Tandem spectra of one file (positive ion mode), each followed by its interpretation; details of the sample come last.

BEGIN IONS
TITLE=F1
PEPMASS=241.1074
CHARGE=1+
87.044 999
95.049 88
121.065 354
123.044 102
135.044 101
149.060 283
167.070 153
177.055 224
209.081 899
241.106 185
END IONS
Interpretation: Likely formula C12H16O5 ([M+H]+, ion C12H17O5+). (p = 0.94). RT = 1.1 min Energy setting: 30.
Annotated peaks: 241.106 C12H17O5+ precursor; 209.081 C11H13O4+ (CH4O lost); 177.055 C10H9O3+ (C2H8O2 lost); 167.070 C9H11O3+ (C3H6O2 lost); 149.060 C9H9O2+ (C3H8O3 lost); 135.044 C8H7O2+; 123.044 C7H7O2+; 121.065 C8H9O+; 95.049 C6H7O+; 87.044 C4H7O2+

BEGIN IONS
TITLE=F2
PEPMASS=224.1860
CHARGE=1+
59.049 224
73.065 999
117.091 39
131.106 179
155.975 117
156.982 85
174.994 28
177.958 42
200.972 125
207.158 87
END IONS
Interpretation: Likely formula C10H22O4 ([M+NH4]+, ion C10H26NO4+). Likely class: Organooxygen compounds. (p = 0.98). RT = 1.1 min Energy setting: 30.
Possible structures for C10H22O4 [M+NH4]+ (probability): COCC(C)OCC(C)OCC(C)O, p=0.25; not listed, p=0.75
Annotated peaks: 131.106 C7H15O2+ (C3H11NO2 lost); 73.065 C4H9O+; 59.049 C3H7O+

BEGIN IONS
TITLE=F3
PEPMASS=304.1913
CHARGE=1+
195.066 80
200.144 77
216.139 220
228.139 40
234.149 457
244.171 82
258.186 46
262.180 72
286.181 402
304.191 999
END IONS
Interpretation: Ion formula C18H26NO3+; adduct and structure open. (p = 0.96). RT = 1.1 min Energy setting: 30.
Annotated peaks: 304.191 C18H26NO3+ precursor; 286.181 C18H24NO2+ (H2O lost); 262.180 C16H24NO2+ (C2H2O lost); 258.186 C17H24NO+ (CH2O2 lost); 244.171 C16H22NO+ (C2H4O2 lost); 234.149 C14H20NO2+ (C4H6O lost); 228.139 C15H18NO+ (C3H8O2 lost); 216.139 C14H18NO+ (C4H8O2 lost); 200.144 C14H18N+

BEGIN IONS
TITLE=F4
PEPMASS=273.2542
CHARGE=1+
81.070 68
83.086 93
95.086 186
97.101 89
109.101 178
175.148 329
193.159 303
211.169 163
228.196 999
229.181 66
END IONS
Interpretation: Ion formula C15H33N2O2+; adduct and structure open. This ion alone may not settle the call. (p = 0.95). RT = 1.1 min Energy setting: 30.
Annotated peaks: 228.196 C13H26NO2+ (C2H7N lost); 109.101 C8H13+; 97.101 C7H13+; 95.086 C7H11+; 83.086 C6H11+; 81.070 C6H9+

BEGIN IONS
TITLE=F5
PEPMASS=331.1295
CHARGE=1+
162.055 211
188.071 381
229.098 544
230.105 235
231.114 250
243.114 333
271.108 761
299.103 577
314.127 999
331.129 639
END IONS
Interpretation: Likely formula C17H18N2O5 ([M+H]+, ion C17H19N2O5+). (p = 0.71). RT = 1.1 min Energy setting: 30.
Annotated peaks: 331.129 C17H19N2O5+ precursor; 314.127 C17H18N2O4+•; 299.103 C16H15N2O4+ (CH4O lost); 271.108 C15H15N2O3+ (C2H4O2 lost); 243.114 C14H15N2O2+ (C3H4O3 lost); 231.114 C13H15N2O2+; 230.105 C13H14N2O2+•; 229.098 C13H13N2O2+; 188.071 C11H10NO2+; 162.055 C9H8NO2+

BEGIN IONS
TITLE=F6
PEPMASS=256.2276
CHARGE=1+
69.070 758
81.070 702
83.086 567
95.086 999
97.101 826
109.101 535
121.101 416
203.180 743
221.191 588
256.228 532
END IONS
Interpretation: Ion formula C15H30NO2+; adduct and structure open. (p = 1.00). RT = 1.1 min Energy setting: 30.
Annotated peaks: 256.228 C15H30NO2+ precursor; 221.191 C15H25O+ (H2O + NH3 lost); 203.180 C15H23+ (2 H2O + NH3 lost); 121.101 C9H13+; 109.101 C8H13+; 97.101 C7H13+; 95.086 C7H11+; 83.086 C6H11+; 81.070 C6H9+; 69.070 C5H9+

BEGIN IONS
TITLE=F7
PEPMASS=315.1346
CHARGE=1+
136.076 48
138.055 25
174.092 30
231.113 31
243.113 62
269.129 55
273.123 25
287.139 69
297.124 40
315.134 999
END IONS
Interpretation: Likely formula C17H18N2O4 ([M+H]+, ion C17H19N2O4+). (p = 0.76). RT = 1.1 min Energy setting: 30.
Annotated peaks: 315.134 C17H19N2O4+ precursor; 297.124 C17H17N2O3+ (H2O lost); 287.139 C16H19N2O3+ (CO lost); 273.123 C15H17N2O3+ (C2H2O lost); 269.129 C16H17N2O2+ (CH2O2 lost); 243.113 C14H15N2O2+ (C3H4O2 lost); 231.113 C13H15N2O2+ (C4H4O2 lost); 174.092 C11H12NO+; 138.055 C7H8NO2+; 136.076 C8H10NO+

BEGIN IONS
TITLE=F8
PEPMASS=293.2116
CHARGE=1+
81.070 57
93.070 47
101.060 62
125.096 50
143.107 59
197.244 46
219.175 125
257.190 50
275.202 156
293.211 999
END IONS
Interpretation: Ion formula C18H29O3+; adduct and structure open. (p = 0.99). RT = 1.1 min Energy setting: 30.
Annotated peaks: 293.211 C18H29O3+ precursor; 275.202 C18H27O2+ (H2O lost); 257.190 C18H25O+ (2 H2O lost); 219.175 C15H23O+ (C3H6O2 lost); 143.107 C8H15O2+; 125.096 C8H13O+; 101.060 C5H9O2+; 93.070 C7H9+; 81.070 C6H9+

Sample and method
Sample origin: Homo sapiens
Mass spectrometer: Thermo Q Exactive Plus Orbitrap
Run details: method: HILIC, positive mode; material: jejunum lumen supernatant; time: time point 8; factor: Time point 8
Data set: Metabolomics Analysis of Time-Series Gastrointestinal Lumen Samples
